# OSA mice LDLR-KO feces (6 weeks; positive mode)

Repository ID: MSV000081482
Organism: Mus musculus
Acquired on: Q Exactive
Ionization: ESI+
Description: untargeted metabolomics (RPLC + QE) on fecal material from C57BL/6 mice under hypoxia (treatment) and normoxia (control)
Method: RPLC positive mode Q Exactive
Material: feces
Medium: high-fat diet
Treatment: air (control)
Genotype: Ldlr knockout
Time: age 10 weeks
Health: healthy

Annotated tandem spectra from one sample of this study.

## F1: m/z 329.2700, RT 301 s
55.0547 Th, 11 "C4H7+";
67.0545 Th, 58 "C5H7+";
69.0702 Th, 24 "C5H9+";
71.0494 Th, 12 "C4H7O+";
79.0544 Th, 15 "C6H7+";
81.0700 Th, 100 "C6H9+";
83.0856 Th, 24 "C6H11+";
85.0648 Th, 15 "C5H9O+";
91.0541 Th, 11 "C7H7+";
93.0699 Th, 28 "C7H9+";
95.0855 Th, 97 "C7H11+";
97.1011 Th, 20 "C7H13+";
99.0804 Th, 16 "C6H11O+";
105.0699 Th, 13 "C8H9+";
107.0855 Th, 22 "C8H11+";
109.1012 Th, 76 "C8H13+";
119.0856 Th, 19 "C9H11+";
121.1013 Th, 38 "C9H13+";
123.1169 Th, 31 "C9H15+";
131.0858 Th, 11 "C10H11+";
133.1013 Th, 20 "C10H13+";
135.1170 Th, 30 "C10H15+";
137.1327 Th, 13 "C10H17+";
139.1118 Th, 12 "C9H15O+";
147.1170 Th, 21 "C11H15+";
149.1326 Th, 16 "C11H17+";
155.1068 Th, 16 "C9H15O2+";
161.1324 Th, 22 "C12H17+";
165.1275 Th, 12 "C11H17O+";
173.1176 Th, 38 "C9H17O3+";
179.1431 Th, 13 "C12H19O+";
243.2102 Th, 11 "C18H27+";
261.2206 Th, 17 "C18H29O+";
277.2156 Th, 23 "C18H29O2+";
279.2309 Th, 12 "C18H31O2+";
295.2262 Th, 18 "C18H31O3+"
Assignment: C19H37O4+; most likely C19H36O4 as [M+H]+. No structure assigned.

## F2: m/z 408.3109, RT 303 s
72.0810 Th, 5;
81.0700 Th, 7 "C6H9+";
84.0808 Th, 7;
93.0698 Th, 4;
95.0855 Th, 7 "C7H11+";
107.0855 Th, 7 "C8H11+";
109.1012 Th, 6 "C8H13+";
119.0856 Th, 4 "C9H11+";
121.1012 Th, 7 "C9H13+";
133.1013 Th, 6 "C10H13+";
135.1169 Th, 7 "C10H15+";
145.1013 Th, 5 "C11H13+";
147.1169 Th, 6 "C11H15+";
149.1325 Th, 4;
159.1167 Th, 6 "C12H15+";
161.1325 Th, 5 "C12H17+";
173.1325 Th, 4;
175.1481 Th, 4;
199.1481 Th, 4 "C15H19+";
213.1638 Th, 8 "C16H21+";
215.1793 Th, 4;
227.1790 Th, 5;
229.1585 Th, 3;
241.1584 Th, 3;
243.2101 Th, 5 "C18H27+";
247.1688 Th, 3;
285.2203 Th, 4;
319.2414 Th, 9 "C24H31+";
337.2519 Th, 44 "C24H33O+";
338.2553 Th, 13;
355.2628 Th, 100 "C24H35O2+";
356.2663 Th, 32;
357.2777 Th, 17;
373.2734 Th, 36 "C24H37O3+";
374.2768 Th, 12;
408.3118 Th, 9 "precursor"
Assignment: Ion formula C24H42NO4+; adduct and structure open.

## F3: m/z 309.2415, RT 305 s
55.0547 Th, 4 "C4H7+";
57.0703 Th, 3;
67.0545 Th, 9 "C5H7+";
69.0701 Th, 8 "C5H9+";
71.0857 Th, 6 "C5H11+";
79.0544 Th, 4;
81.0700 Th, 15 "C6H9+";
83.0856 Th, 7 "C6H11+";
91.0541 Th, 3;
93.0699 Th, 7 "C7H9+";
95.0855 Th, 14 "C7H11+";
97.0648 Th, 3;
97.1012 Th, 6 "C7H13+";
99.0804 Th, 6 "C6H11O+";
105.0700 Th, 3;
107.0855 Th, 7 "C8H11+";
109.1013 Th, 9 "C8H13+";
119.0857 Th, 4 "C9H11+";
121.1013 Th, 10 "C9H13+";
123.0441 Th, 100 "C7H7O2+";
123.1169 Th, 5 "C9H15+";
124.0475 Th, 9;
125.0962 Th, 4;
133.1013 Th, 5 "C10H13+";
135.1169 Th, 9 "C10H15+";
137.0599 Th, 6 "C8H9O2+";
147.1170 Th, 4;
149.0598 Th, 4 "C9H9O2+";
149.1325 Th, 5 "C11H17+";
151.1120 Th, 4;
163.0753 Th, 12 "C10H11O2+";
249.1843 Th, 6 "C16H25O2+";
277.1795 Th, 50;
277.2189 Th, 8;
278.1828 Th, 10;
293.2104 Th, 25 "C18H29O3+"
Assignment: Ion formula C19H33O3+; adduct and structure open.
